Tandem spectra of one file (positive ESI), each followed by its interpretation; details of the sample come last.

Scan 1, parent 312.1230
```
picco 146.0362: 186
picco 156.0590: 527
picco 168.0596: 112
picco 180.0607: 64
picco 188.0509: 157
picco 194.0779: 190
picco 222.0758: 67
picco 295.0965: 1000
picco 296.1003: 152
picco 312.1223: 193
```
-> Ion C10H22N3O6S+; neutral C10H21N3O6S, RDBE 2; structure open. It comes off at 3.4 min.
Fragment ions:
146.0362 = C9H6O2+•
156.0590 = C6H10N3S+
168.0596 = C7H10N3S+
180.0607 = C4H10N3O5+
194.0779 = C5H12N3O5+
295.0965 = C10H19N2O6S+

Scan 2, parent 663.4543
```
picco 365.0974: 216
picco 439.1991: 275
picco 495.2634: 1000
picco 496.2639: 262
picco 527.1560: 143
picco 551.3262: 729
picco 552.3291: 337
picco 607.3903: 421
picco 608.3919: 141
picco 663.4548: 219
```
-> Neutral formula C42H63O4P ([M+H]+); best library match Tris(2,4-di-tert-butylphenyl)phosphate, SMILES CC(C)(C)c1ccc(OP(=O)(Oc2ccc(C(C)(C)C)cc2C(C)(C)C)Oc2ccc(C(C)(C)C)cc2C(C)(C)C)c(C(C)(C)C)c1. Belongs to Organic acids and derivatives / Organic phosphoric acids and derivatives. It comes off at 8.5 min.
Fragment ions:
495.2634 = C30H40O4P+
551.3262 = C34H48O4P+
607.3903 = C38H56O4P+
663.4548 = C42H64O4P+ precursor

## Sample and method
MS platform: impact HD
Study design: Amycolatopsis sp. AA4 was grown on ISP2 agar and extracted to profile its metabolites by LC-MS/MS. Culture extracts are run alongside uninoculated medium controls, analysis blanks and pooled QC samples.
Sample metadata: method: C18 reversed phase, positive ESI, Q-TOF (impact HD); extract: 50% methanol in water; run type: medium control; medium: ISP2 agar
Title: Amycolatopsis sp AA4 - small dataset
